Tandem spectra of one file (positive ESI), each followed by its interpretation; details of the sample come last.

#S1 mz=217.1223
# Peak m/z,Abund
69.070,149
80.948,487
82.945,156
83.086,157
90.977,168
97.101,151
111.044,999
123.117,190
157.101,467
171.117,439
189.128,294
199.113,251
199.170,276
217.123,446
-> The ion is C14H17O2+. Eluted at 4.1 min.
Peak assignments: 217.123: C14H17O2+ precursor; 199.113: C14H15O+ (loss of H2O); 189.128: C13H17O+ (loss of CO); 171.117: C13H15+ (loss of CH2O2); 157.101: C12H13+ (loss of C2H4O2); 111.044: C6H7O2+; 97.101: C7H13+; 83.086: C6H11+; 69.070: C5H9+

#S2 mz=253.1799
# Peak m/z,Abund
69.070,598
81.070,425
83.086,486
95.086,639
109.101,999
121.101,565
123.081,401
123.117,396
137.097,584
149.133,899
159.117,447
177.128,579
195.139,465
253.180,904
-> The ion is C15H25O3+. Eluted at 4.2 min.
Peak assignments: 253.180: C15H25O3+ precursor; 195.139: C12H19O2+ (loss of C3H6O); 177.128: C12H17O+ (loss of C3H8O2); 159.117: C12H15+ (loss of C3H10O3); 149.133: C11H17+; 137.097: C9H13O+; 123.117: C9H15+; 121.101: C9H13+; 109.101: C8H13+; 95.086: C7H11+; 83.086: C6H11+; 81.070: C6H9+; 69.070: C5H9+

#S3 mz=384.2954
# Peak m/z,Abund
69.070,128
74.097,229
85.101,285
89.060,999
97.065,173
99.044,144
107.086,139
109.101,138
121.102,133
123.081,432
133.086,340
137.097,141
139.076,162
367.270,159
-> The ion is C18H42NO7+. Class: Organooxygen compounds. Eluted at 4.1 min.
Peak assignments: 367.270: C18H39O7+ (loss of NH3); 139.076: C8H11O2+; 137.097: C9H13O+; 133.086: C6H13O3+; 121.102: C9H13+; 109.101: C8H13+; 107.086: C8H11+; 99.044: C5H7O2+; 97.065: C6H9O+; 89.060: C4H9O2+; 85.101: C6H13+; 69.070: C5H9+

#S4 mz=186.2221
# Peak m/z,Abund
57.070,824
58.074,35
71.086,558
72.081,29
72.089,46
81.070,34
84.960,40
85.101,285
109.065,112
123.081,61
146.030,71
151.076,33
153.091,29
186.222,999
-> The ion is C12H28N+. Class: Organonitrogen compounds. Eluted at 4.3 min.
Peak assignments: 186.222: C12H28N+ precursor; 85.101: C6H13+; 71.086: C5H11+; 57.070: C4H9+

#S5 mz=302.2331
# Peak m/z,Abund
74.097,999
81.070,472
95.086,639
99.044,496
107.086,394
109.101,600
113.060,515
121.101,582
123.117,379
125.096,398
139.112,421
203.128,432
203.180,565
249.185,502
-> The ion is C16H32NO4+. Eluted at 4.2 min.
Peak assignments: 249.185: C16H25O2+ (loss of 2 H2O + NH3); 203.180: C15H23+ (loss of CH9NO4); 203.128: C10H19O4+ (loss of C6H13N); 139.112: C9H15O+; 125.096: C8H13O+; 123.117: C9H15+; 121.101: C9H13+; 113.060: C6H9O2+; 109.101: C8H13+; 107.086: C8H11+; 99.044: C5H7O2+; 95.086: C7H11+; 81.070: C6H9+

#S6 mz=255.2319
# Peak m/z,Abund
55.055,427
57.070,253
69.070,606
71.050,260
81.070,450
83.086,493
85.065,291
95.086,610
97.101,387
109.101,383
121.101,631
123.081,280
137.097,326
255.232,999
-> The ion is C16H31O2+. Eluted at 4.3 min.
Peak assignments: 255.232: C16H31O2+ precursor; 137.097: C9H13O+; 121.101: C9H13+; 109.101: C8H13+; 97.101: C7H13+; 95.086: C7H11+; 85.065: C5H9O+; 83.086: C6H11+; 81.070: C6H9+; 71.050: C4H7O+; 69.070: C5H9+; 57.070: C4H9+; 55.055: C4H7+

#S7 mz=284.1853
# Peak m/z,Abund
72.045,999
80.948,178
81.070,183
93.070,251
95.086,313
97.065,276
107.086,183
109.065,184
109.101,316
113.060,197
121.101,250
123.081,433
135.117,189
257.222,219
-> The ion is C15H26NO4+. This ion alone may not settle the call. Eluted at 3.6 min.
Peak assignments: 135.117: C10H15+; 121.101: C9H13+; 113.060: C6H9O2+; 109.101: C8H13+; 109.065: C7H9O+; 107.086: C8H11+; 97.065: C6H9O+; 95.086: C7H11+; 93.070: C7H9+; 81.070: C6H9+; 72.045: C3H6NO+

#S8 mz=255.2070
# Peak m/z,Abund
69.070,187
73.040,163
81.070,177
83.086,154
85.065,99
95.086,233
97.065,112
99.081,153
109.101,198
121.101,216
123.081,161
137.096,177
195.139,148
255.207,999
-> The ion is C14H27N2O2+. Eluted at 4.1 min.
Peak assignments: 255.207: C14H27N2O2+ precursor; 195.139: C12H19O2+ (loss of C2H8N2); 137.096: C9H13O+; 121.101: C9H13+; 109.101: C8H13+; 99.081: C6H11O+; 97.065: C6H9O+; 95.086: C7H11+; 85.065: C5H9O+; 83.086: C6H11+; 81.070: C6H9+; 73.040: C2H5N2O+; 69.070: C5H9+

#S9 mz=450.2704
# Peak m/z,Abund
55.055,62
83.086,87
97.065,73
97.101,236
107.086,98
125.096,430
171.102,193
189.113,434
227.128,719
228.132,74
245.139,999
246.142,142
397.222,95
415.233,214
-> Best ion formula, uncertain: C21H40NO9+. Eluted at 4.0 min.
Peak assignments: 415.233: C21H35O8+ (loss of H2O + NH3); 397.222: C21H33O7+ (loss of 2 H2O + NH3); 245.139: C12H21O5+; 227.128: C12H19O4+; 189.113: C9H17O4+; 171.102: C9H15O3+; 125.096: C8H13O+; 107.086: C8H11+; 97.101: C7H13+; 97.065: C6H9O+; 83.086: C6H11+; 55.055: C4H7+

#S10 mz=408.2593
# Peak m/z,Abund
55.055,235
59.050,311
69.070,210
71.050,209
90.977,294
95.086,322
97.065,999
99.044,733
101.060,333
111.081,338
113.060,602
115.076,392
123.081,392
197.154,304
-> Ion C19H38NO8+, likely [M+NH4]+ of C19H34O8; structure open. Eluted at 3.7 min.
Peak assignments: 197.154: C12H21O2+; 115.076: C6H11O2+; 113.060: C6H9O2+; 111.081: C7H11O+; 101.060: C5H9O2+; 99.044: C5H7O2+; 97.065: C6H9O+; 95.086: C7H11+; 71.050: C4H7O+; 69.070: C5H9+; 59.050: C3H7O+; 55.055: C4H7+

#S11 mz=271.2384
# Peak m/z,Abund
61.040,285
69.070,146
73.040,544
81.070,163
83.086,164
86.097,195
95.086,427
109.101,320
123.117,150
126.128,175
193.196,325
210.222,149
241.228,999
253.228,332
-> C15H31N2O2+ fits the precursor and fragments; [M+H]+ of C15H30N2O2. Structure not assigned. Eluted at 3.7 min.
Peak assignments: 253.228: C15H29N2O+ (loss of H2O); 241.228: C14H29N2O+ (loss of CH2O); 210.222: C14H28N+ (loss of CH3NO2); 193.196: C14H25+ (loss of CH6N2O2); 126.128: C8H16N+; 123.117: C9H15+; 109.101: C8H13+; 95.086: C7H11+; 86.097: C5H12N+; 83.086: C6H11+; 81.070: C6H9+; 73.040: C2H5N2O+; 69.070: C5H9+

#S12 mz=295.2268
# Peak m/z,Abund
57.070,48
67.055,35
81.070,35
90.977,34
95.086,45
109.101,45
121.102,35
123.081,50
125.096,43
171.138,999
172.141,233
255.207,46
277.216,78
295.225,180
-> The ion is C18H31O3+. Eluted at 4.1 min.
Peak assignments: 295.225: C18H31O3+ precursor; 277.216: C18H29O2+ (loss of H2O); 171.138: C10H19O2+; 125.096: C8H13O+; 109.101: C8H13+; 95.086: C7H11+; 57.070: C4H9+

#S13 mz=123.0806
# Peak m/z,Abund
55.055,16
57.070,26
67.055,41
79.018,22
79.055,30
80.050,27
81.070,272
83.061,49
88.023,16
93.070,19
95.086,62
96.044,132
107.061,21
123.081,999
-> The ion is C8H11O+. Eluted at 3.9 min.
Peak assignments: 95.086: C7H11+ (loss of CO); 93.070: C7H9+ (loss of CH2O); 81.070: C6H9+ (loss of C2H2O); 79.055: C6H7+ (loss of C2H4O); 79.018: C5H3O+ (loss of C3H8); 67.055: C5H7+ (loss of C3H4O); 57.070: C4H9+ (loss of C4H2O); 55.055: C4H7+ (loss of C4H4O)

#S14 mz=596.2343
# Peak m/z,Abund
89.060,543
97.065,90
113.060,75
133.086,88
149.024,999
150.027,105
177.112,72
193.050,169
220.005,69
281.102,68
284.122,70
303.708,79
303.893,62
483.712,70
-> Ion C28H38NO13+, likely [M+NH4]+ of C28H34O13; structure open. Eluted at 3.8 min.
Possible structures for C28H34O13 [M+NH4]+ (probability): 26% O=C(OCCOCCO)c1ccccc1C(=O)OCCOCCOC(=O)c1ccccc1C(=O)OCCOCCO; 74% not listed
Peak assignments: 281.102: C14H17O6+; 193.050: C10H9O4+; 177.112: C8H17O4+; 149.024: C8H5O3+; 133.086: C6H13O3+; 113.060: C6H9O2+; 97.065: C6H9O+; 89.060: C4H9O2+

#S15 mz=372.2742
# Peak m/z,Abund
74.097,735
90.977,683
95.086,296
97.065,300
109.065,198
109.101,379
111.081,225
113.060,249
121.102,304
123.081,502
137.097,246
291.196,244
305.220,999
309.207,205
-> The ion is C20H38NO5+. Eluted at 4.3 min.
Peak assignments: 309.207: C18H29O4+ (loss of C2H9NO); 291.196: C18H27O3+ (loss of C2H11NO2); 137.097: C9H13O+; 121.102: C9H13+; 113.060: C6H9O2+; 111.081: C7H11O+; 109.101: C8H13+; 109.065: C7H9O+; 97.065: C6H9O+; 95.086: C7H11+

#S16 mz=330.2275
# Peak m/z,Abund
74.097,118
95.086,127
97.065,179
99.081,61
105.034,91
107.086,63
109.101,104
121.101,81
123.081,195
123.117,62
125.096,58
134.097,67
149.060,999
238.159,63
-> Ion C17H32NO5+, likely [M+NH4]+ of C17H28O5; structure open. Eluted at 3.9 min.
Peak assignments: 149.060: C9H9O2+; 125.096: C8H13O+; 123.117: C9H15+; 121.101: C9H13+; 109.101: C8H13+; 107.086: C8H11+; 105.034: C7H5O+; 99.081: C6H11O+; 97.065: C6H9O+; 95.086: C7H11+

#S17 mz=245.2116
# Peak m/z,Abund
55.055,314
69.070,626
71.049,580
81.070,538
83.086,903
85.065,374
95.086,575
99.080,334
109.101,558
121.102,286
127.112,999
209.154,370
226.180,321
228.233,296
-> Ion C14H29O3+, likely [M+H]+ of C14H28O3; structure open. Eluted at 4.0 min.
Peak assignments: 127.112: C8H15O+; 121.102: C9H13+; 109.101: C8H13+; 99.080: C6H11O+; 95.086: C7H11+; 85.065: C5H9O+; 83.086: C6H11+; 81.070: C6H9+; 71.049: C4H7O+; 69.070: C5H9+; 55.055: C4H7+

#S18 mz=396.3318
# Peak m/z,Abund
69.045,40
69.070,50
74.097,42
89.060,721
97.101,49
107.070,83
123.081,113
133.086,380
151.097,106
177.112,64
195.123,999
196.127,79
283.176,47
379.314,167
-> Ion C20H46NO6+, likely [M+NH4]+ of C20H42O6; structure open. Eluted at 4.3 min.
Possible structures for C20H42O6 [M+NH4]+ (probability): 11% OCCCCCCCCCCCCOCCOCCOCCOCCO; 3% CCCCCCCCCCCC(O)OCCOCCOCCOCCO (in silico); 86% not listed
Peak assignments: 195.123: C8H19O5+; 177.112: C8H17O4+; 151.097: C6H15O4+; 133.086: C6H13O3+; 107.070: C4H11O3+; 97.101: C7H13+; 89.060: C4H9O2+; 69.070: C5H9+

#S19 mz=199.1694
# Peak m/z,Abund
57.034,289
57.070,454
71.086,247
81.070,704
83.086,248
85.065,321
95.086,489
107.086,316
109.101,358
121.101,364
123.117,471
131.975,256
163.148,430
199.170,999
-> The ion is C12H23O2+. Eluted at 4.2 min.
Peak assignments: 199.170: C12H23O2+ precursor; 163.148: C12H19+ (loss of 2 H2O); 123.117: C9H15+ (loss of C3H8O2); 121.101: C9H13+ (loss of C3H10O2); 109.101: C8H13+ (loss of C4H10O2); 107.086: C8H11+ (loss of C4H12O2); 95.086: C7H11+; 85.065: C5H9O+; 83.086: C6H11+; 81.070: C6H9+; 71.086: C5H11+; 57.070: C4H9+; 57.034: C3H5O+

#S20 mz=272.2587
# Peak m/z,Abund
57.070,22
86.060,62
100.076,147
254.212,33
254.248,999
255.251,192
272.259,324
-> Ion C16H34NO2+, likely [M+H]+ of C16H33NO2; structure open. Eluted at 4.4 min.
Possible structures for C16H33NO2 [M+H]+ (probability): 11% CCCCCCCCCCCCN1CCOC(O)C1 (in silico); 89% not listed
Peak assignments: 272.259: C16H34NO2+ precursor; 254.248: C16H32NO+ (loss of H2O); 100.076: C5H10NO+; 86.060: C4H8NO+

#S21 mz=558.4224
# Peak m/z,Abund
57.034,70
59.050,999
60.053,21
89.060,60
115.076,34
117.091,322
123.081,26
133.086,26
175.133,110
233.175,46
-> PPG (9), CC(O)COC(C)COC(C)COC(C)COC(C)COC(C)COC(C)COC(C)COC(C)CO; C27H56O10, [M+NH4]+. No standard was run. Class: Organooxygen compounds. Eluted at 4.2 min.
Possible structures for C27H56O10 [M+NH4]+ (probability): 97% PPG (9), CC(O)COC(C)COC(C)COC(C)COC(C)COC(C)COC(C)COC(C)COC(C)CO; 3% not listed
Peak assignments: 233.175: C12H25O4+; 175.133: C9H19O3+; 117.091: C6H13O2+; 89.060: C4H9O2+ (piece *COC(C)CO); 59.050: C3H7O+; 57.034: C3H5O+

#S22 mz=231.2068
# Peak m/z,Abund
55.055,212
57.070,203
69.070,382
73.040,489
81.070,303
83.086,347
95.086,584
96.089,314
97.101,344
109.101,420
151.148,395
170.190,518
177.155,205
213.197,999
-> Ion C12H27N2O2+, likely [M+H]+ of C12H26N2O2; structure open. Eluted at 4.0 min.
Possible structures for C12H26N2O2 [M+H]+ (probability): 12% NC(=O)NCCCCCCCCCCCO (in silico); 88% not listed
Peak assignments: 213.197: C12H25N2O+ (loss of H2O); 170.190: C11H24N+ (loss of CH3NO2); 151.148: C11H19+ (loss of CH8N2O2); 109.101: C8H13+; 97.101: C7H13+; 95.086: C7H11+; 83.086: C6H11+; 81.070: C6H9+; 73.040: C2H5N2O+; 69.070: C5H9+; 57.070: C4H9+; 55.055: C4H7+

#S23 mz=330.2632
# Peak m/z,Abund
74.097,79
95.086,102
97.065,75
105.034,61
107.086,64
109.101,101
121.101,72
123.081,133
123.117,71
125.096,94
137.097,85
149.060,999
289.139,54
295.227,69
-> Ion C18H36NO4+, likely [M+NH4]+ of C18H32O4; structure open. Eluted at 4.3 min.
Peak assignments: 295.227: C18H31O3+ (loss of H2O + NH3); 149.060: C9H9O2+; 137.097: C9H13O+; 125.096: C8H13O+; 123.117: C9H15+; 121.101: C9H13+; 109.101: C8H13+; 107.086: C8H11+; 105.034: C7H5O+; 97.065: C6H9O+; 95.086: C7H11+

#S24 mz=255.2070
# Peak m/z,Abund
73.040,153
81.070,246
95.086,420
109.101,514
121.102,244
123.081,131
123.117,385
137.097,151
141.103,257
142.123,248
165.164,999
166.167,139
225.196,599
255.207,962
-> Best ion formula, uncertain: C14H27N2O2+. Eluted at 3.7 min.
Peak assignments: 255.207: C14H27N2O2+ precursor; 225.196: C13H25N2O+ (loss of CH2O); 165.164: C12H21+ (loss of C2H6N2O2); 142.123: C8H16NO+; 141.103: C7H13N2O+; 137.097: C9H13O+; 123.117: C9H15+; 121.102: C9H13+; 109.101: C8H13+; 95.086: C7H11+; 81.070: C6H9+; 73.040: C2H5N2O+

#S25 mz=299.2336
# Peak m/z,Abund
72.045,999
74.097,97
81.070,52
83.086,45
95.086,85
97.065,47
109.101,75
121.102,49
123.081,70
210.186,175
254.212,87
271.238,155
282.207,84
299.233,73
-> Best ion formula, uncertain: C16H31N2O3+. Eluted at 3.9 min.
Peak assignments: 299.233: C16H31N2O3+ precursor; 282.207: C16H28NO3+ (loss of NH3); 271.238: C15H31N2O2+ (loss of CO); 254.212: C15H28NO2+ (loss of CH3NO); 210.186: C13H24NO+ (loss of C3H7NO2); 121.102: C9H13+; 109.101: C8H13+; 97.065: C6H9O+; 95.086: C7H11+; 83.086: C6H11+; 81.070: C6H9+; 74.097: C4H12N+; 72.045: C3H6NO+

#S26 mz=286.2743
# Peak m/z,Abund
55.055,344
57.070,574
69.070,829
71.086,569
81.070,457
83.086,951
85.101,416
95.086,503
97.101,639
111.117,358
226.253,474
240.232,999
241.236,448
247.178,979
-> The ion is C17H36NO2+. Eluted at 4.2 min.
Peak assignments: 240.232: C15H30NO+ (loss of C2H6O); 226.253: C15H32N+ (loss of C2H4O2); 111.117: C8H15+; 97.101: C7H13+; 95.086: C7H11+; 85.101: C6H13+; 83.086: C6H11+; 81.070: C6H9+; 71.086: C5H11+; 69.070: C5H9+; 57.070: C4H9+; 55.055: C4H7+

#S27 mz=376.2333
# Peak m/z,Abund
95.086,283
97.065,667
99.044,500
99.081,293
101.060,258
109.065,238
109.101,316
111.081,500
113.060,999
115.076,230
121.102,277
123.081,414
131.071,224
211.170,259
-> Ion C18H34NO7+, likely [M+NH4]+ of C18H30O7; structure open. Eluted at 3.9 min.
Peak assignments: 211.170: C13H23O2+; 131.071: C6H11O3+; 121.102: C9H13+; 115.076: C6H11O2+; 113.060: C6H9O2+; 111.081: C7H11O+; 109.101: C8H13+; 109.065: C7H9O+; 101.060: C5H9O2+; 99.081: C6H11O+; 99.044: C5H7O2+; 97.065: C6H9O+; 95.086: C7H11+

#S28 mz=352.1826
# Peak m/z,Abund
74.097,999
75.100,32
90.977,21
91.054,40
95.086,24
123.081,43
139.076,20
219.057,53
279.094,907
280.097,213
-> Not annotated. Eluted at 4.2 min.

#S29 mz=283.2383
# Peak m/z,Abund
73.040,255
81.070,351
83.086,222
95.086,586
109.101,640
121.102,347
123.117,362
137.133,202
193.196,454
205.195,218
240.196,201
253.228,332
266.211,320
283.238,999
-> Ion C16H31N2O2+, likely [M+H]+ of C16H30N2O2; structure open. Eluted at 4.2 min.
Peak assignments: 283.238: C16H31N2O2+ precursor; 266.211: C16H28NO2+ (loss of NH3); 253.228: C15H29N2O+ (loss of CH2O); 240.196: C14H26NO2+ (loss of C2H5N); 205.195: C15H25+ (loss of CH6N2O2); 193.196: C14H25+ (loss of C2H6N2O2); 137.133: C10H17+; 123.117: C9H15+; 121.102: C9H13+; 109.101: C8H13+; 95.086: C7H11+; 83.086: C6H11+; 81.070: C6H9+; 73.040: C2H5N2O+

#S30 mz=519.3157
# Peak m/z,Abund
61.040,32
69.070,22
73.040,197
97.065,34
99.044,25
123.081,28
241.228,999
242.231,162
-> Not annotated. Eluted at 4.2 min.

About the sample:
Instrument: Q Exactive
Run type: blank
Dataset: U19 T1000 Serum Untargeted Metabolomics
MassIVE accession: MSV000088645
